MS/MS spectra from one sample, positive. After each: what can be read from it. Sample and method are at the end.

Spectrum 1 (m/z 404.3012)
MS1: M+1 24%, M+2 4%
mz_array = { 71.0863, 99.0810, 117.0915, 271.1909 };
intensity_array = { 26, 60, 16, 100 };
assignment = ["C5H11+", "C6H11O+", "C6H13O2+", "C15H27O4+ (C6H15NO2 lost)"]
Call: Ion formula C21H42NO6+; adduct and structure open. Confidence 1.00. RT 3.9 min. CE 27.5.

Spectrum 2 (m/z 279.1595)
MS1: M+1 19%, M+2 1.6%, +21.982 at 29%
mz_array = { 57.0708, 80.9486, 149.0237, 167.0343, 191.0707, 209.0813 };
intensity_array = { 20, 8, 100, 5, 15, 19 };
assignment = ["C4H9+", "", "C8H5O3+ (C8H18O lost)", "C8H7O4+ (C8H16 lost)", "C11H11O3+ (C5H12O lost)", "C11H13O4+ (C5H10 lost)"]
Call: C16H23O4+; most likely C16H22O4 as [M+H]+. No structure assigned. Likely class: Benzene and substituted derivatives. Confidence 0.95. RT 3.8 min. CE 27.5.
Possible structures for C16H22O4 [M+H]+ (probability): 2-O-pentan-2-yl 1-O-propyl benzene-1,2-dicarboxylate, CCCOC(=O)c1ccccc1C(=O)OC(C)CCC, p=0.06; Dibutyl phthalate, CCCCOC(=O)c1ccccc1C(=O)OCCCC, p=0.04; Diisobutyl phthalate, CC(C)COC(=O)c1ccccc1C(=O)OCC(C)C, p=0.03; none of these, p=0.87

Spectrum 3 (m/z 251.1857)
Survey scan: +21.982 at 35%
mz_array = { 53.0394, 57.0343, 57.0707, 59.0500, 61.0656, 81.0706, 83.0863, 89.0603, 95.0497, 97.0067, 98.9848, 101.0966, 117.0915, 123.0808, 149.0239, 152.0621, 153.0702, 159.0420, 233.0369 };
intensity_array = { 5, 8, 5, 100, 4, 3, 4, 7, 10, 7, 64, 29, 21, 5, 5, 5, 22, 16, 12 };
assignment = ["C4H5+ (C8H22O5 lost)", "C3H5O+ (C9H22O4 lost)", "C4H9+ (C8H18O5 lost)", "C3H7O+ (C9H20O4 lost)", "C3H9O+ (C9H18O4 lost)", "", "C6H11+ (C6H16O5 lost)", "C4H9O2+ (C8H18O3 lost)", "C6H7O+ (C6H20O4 lost)", "", "", "C6H13O+ (C6H14O4 lost)", "C6H13O2+ (C6H14O3 lost)", "C8H11O+ (C4H16O4 lost)", "", "", "", "", ""]
Call: C12H27O5+; most likely C12H26O5 as [M+H]+. No structure assigned. Confidence 0.97. RT 4.0 min. CE 27.5.
Possible structures for C12H26O5 [M+H]+ (probability): Tetrapropylene glycol, CC(O)COC(C)COC(C)COC(C)CO, p=0.31; 1-[2-[2-(2-hydroxypropoxy)propoxy]propoxy]propan-2-ol, CC(O)COCC(C)OCC(C)OCC(C)O, p=0.06; 3-[3-[3-(3-hydroxypropoxy)propoxy]propoxy]propan-1-ol, OCCCOCCCOCCCOCCCO, p=0.05; CC(O)COC(C)COCC(C)OCC(C)O, p=0.03; none of these, p=0.55

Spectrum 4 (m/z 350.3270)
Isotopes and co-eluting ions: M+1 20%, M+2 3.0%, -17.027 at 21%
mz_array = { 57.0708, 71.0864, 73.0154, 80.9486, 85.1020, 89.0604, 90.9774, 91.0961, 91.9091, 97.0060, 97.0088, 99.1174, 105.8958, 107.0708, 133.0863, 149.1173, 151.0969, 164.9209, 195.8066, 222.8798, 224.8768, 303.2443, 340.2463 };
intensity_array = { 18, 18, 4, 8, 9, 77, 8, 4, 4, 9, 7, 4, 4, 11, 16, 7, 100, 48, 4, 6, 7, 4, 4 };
assignment = ["C4H9+", "C5H11+", "", "", "C6H13+", "", "", "", "", "", "", "C7H15+", "", "C4H11O3+", "", "C7H17O3+", "C6H15O4+ (C13H29N lost)", "", "", "", "", "", ""]
Call: C19H44NO4+; most likely C19H40O4 as [M+NH4]+. No structure assigned. Likely class: Organooxygen compounds. Confidence 0.93. RT 3.9 min. CE 27.5.
Possible structures for C19H40O4 [M+NH4]+ (probability): 2-[2-(2-tridecoxyethoxy)ethoxy]ethanol, CCCCCCCCCCCCCOCCOCCOCCO, p=0.49; 2-[2-(2-tridecan-2-yloxyethoxy)ethoxy]ethanol, CCCCCCCCCCCC(C)OCCOCCOCCO, p=0.05; none of these, p=0.46

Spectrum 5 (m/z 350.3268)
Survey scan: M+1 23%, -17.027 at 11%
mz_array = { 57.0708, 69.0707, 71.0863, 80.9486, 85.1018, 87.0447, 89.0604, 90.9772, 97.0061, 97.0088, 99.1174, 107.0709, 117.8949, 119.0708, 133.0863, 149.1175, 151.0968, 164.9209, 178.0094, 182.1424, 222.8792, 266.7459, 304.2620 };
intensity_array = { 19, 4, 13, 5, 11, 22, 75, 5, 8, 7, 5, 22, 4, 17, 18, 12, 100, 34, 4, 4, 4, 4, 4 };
assignment = ["C4H9+", "C5H9+", "C5H11+", "", "C6H13+", "C4H7O2+", "", "", "", "", "C7H15+", "C4H11O3+", "", "C5H11O3+", "", "C7H17O3+", "C6H15O4+ (C13H29N lost)", "", "", "", "", "", ""]
Call: C19H44NO4+; most likely C19H40O4 as [M+NH4]+. No structure assigned. Confidence 0.91. RT 4.0 min. CE 27.5.
Possible structures for C19H40O4 [M+NH4]+ (probability): 2-[2-(2-tridecoxyethoxy)ethoxy]ethanol, CCCCCCCCCCCCCOCCOCCOCCO, p=0.49; 2-[2-(2-tridecan-2-yloxyethoxy)ethoxy]ethanol, CCCCCCCCCCCC(C)OCCOCCOCCO, p=0.05; none of these, p=0.46

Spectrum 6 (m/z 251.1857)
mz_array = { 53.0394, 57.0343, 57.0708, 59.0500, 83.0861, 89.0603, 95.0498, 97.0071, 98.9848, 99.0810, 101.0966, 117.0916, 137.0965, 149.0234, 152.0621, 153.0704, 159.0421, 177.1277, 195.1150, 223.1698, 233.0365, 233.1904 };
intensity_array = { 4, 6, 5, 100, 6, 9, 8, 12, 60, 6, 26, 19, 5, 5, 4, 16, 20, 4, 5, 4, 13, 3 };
assignment = ["", "C3H5O+ (C9H22O4 lost)", "C4H9+ (C8H18O5 lost)", "C3H7O+ (C9H20O4 lost)", "C6H11+ (C6H16O5 lost)", "C4H9O2+ (C8H18O3 lost)", "C6H7O+ (C6H20O4 lost)", "", "", "C6H11O+ (C6H16O4 lost)", "C6H13O+ (C6H14O4 lost)", "C6H13O2+ (C6H14O3 lost)", "C9H13O+ (C3H14O4 lost)", "", "", "", "", "", "", "", "", ""]
Call: C12H27O5+; most likely C12H26O5 as [M+H]+. No structure assigned. Confidence 0.97. RT 3.8 min. CE 27.5.
Possible structures for C12H26O5 [M+H]+ (probability): Tetrapropylene glycol, CC(O)COC(C)COC(C)COC(C)CO, p=0.31; 1-[2-[2-(2-hydroxypropoxy)propoxy]propoxy]propan-2-ol, CC(O)COCC(C)OCC(C)OCC(C)O, p=0.06; 3-[3-[3-(3-hydroxypropoxy)propoxy]propoxy]propan-1-ol, OCCCOCCCOCCCOCCCO, p=0.05; CC(O)COC(C)COCC(C)OCC(C)O, p=0.03; none of these, p=0.55

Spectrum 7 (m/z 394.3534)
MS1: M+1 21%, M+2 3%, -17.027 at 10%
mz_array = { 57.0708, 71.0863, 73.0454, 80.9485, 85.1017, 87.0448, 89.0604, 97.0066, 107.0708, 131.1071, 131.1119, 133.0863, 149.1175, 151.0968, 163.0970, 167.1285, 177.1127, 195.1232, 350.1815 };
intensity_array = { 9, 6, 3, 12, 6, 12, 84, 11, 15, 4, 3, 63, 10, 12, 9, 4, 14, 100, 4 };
assignment = ["C4H9+", "C5H11+", "", "", "C6H13+", "C4H7O2+", "", "", "C4H11O3+", "", "", "", "C7H17O3+", "C6H15O4+", "C7H15O4+", "", "", "C8H19O5+ (C13H29N lost)", ""]
Call: C21H48NO5+; most likely C21H44O5 as [M+NH4]+. No structure assigned. Likely class: Organooxygen compounds. Confidence 0.96. RT 3.9 min. CE 27.5.
Possible structures for C21H44O5 [M+NH4]+ (probability): 2-[2-[2-(2-tridecoxyethoxy)ethoxy]ethoxy]ethanol, CCCCCCCCCCCCCOCCOCCOCCOCCO, p=0.13; 2-[2-[2-(2-tridecan-7-yloxyethoxy)ethoxy]ethoxy]ethanol, CCCCCCC(CCCCCC)OCCOCCOCCOCCO, p=0.06; CCCCCCCCCCCC(C)OCCOCCOCCOCCO (in silico), p=0.04; none of these, p=0.77

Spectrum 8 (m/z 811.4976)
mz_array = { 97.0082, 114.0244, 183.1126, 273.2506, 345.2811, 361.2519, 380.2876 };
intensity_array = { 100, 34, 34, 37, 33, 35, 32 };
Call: No confident match or formula. RT 4.0 min. CE 27.5.

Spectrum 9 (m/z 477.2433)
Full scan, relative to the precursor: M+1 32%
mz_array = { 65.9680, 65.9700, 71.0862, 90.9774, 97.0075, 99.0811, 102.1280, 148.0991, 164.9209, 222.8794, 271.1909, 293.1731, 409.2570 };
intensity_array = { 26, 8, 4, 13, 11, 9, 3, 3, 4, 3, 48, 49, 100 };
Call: No annotation. RT 4.0 min. CE 27.5.

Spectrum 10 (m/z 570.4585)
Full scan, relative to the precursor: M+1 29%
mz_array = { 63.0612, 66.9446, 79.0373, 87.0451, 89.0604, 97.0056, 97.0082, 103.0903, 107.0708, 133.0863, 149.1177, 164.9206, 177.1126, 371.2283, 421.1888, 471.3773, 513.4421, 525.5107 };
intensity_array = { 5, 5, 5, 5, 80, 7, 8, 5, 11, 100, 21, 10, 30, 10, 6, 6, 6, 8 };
assignment = ["", "", "", "C4H7O2+", "C4H9O2+", "", "", "", "C4H11O3+", "C6H13O3+", "C7H17O3+", "", "C8H17O4+", "C16H35O9+ (C13H29N lost)", "", "", "", ""]
Call: C29H64NO9+; most likely C29H60O9 as [M+NH4]+. No structure assigned. Confidence 0.91. RT 3.7 min. CE 27.5.
Possible structures for C29H60O9 [M+NH4]+ (probability): CCCCCCCCCCCCCOCCOCCOCCOCCOCCOCCOCCOCCO, p=0.18; CCCCCCCCCCCC(C)OCCOCCOCCOCCOCCOCCOCCOCCO, p=0.10; CCCCCCCCCCOCCOCCOCCOCCOCCOCCOCCOCCOC(C)C, p=0.05; CC(C)CCCCCCCCCCOCCOCCOCCOCCOCCOCCOCCOCCO, p=0.03; none of these, p=0.64

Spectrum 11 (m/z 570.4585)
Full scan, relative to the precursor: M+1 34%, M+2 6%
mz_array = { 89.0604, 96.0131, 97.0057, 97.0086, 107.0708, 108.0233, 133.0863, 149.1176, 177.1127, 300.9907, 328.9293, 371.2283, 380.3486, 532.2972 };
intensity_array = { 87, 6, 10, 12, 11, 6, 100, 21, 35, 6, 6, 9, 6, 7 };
assignment = ["C4H9O2+", "", "", "", "C4H11O3+", "", "C6H13O3+", "C7H17O3+", "C8H17O4+", "", "", "C16H35O9+ (C13H29N lost)", "", ""]
Call: C29H64NO9+; most likely C29H60O9 as [M+NH4]+. No structure assigned. Likely class: Organooxygen compounds. Confidence 0.91. RT 3.9 min. CE 27.5.
Possible structures for C29H60O9 [M+NH4]+ (probability): CCCCCCCCCCCCCOCCOCCOCCOCCOCCOCCOCCOCCO, p=0.18; CCCCCCCCCCCC(C)OCCOCCOCCOCCOCCOCCOCCOCCO, p=0.10; CCCCCCCCCCOCCOCCOCCOCCOCCOCCOCCOCCOC(C)C, p=0.05; CC(C)CCCCCCCCCCOCCOCCOCCOCCOCCOCCOCCOCCO, p=0.03; none of these, p=0.64

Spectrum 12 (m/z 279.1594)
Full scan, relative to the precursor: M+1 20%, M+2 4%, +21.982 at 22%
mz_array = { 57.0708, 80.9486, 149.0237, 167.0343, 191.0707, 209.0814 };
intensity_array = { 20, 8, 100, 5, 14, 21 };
assignment = ["C4H9+", "", "C8H5O3+ (C8H18O lost)", "C8H7O4+ (C8H16 lost)", "C11H11O3+ (C5H12O lost)", "C11H13O4+ (C5H10 lost)"]
Call: C16H23O4+; most likely C16H22O4 as [M+H]+. No structure assigned. Confidence 0.96. RT 4.0 min. CE 27.5.
Possible structures for C16H22O4 [M+H]+ (probability): 2-O-pentan-2-yl 1-O-propyl benzene-1,2-dicarboxylate, CCCOC(=O)c1ccccc1C(=O)OC(C)CCC, p=0.06; Dibutyl phthalate, CCCCOC(=O)c1ccccc1C(=O)OCCCC, p=0.04; Diisobutyl phthalate, CC(C)COC(=O)c1ccccc1C(=O)OCC(C)C, p=0.03; none of these, p=0.87

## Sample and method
Species: Homo sapiens
Mass spectrometer: Thermo Q Exactive Orbitrap
Treatment: adipogenic differentiation cocktail
Time: day 0
Strain: TERT-hWA
Extract: hexane phase
Method: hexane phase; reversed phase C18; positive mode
Material: Adipocyte spheroids
Study: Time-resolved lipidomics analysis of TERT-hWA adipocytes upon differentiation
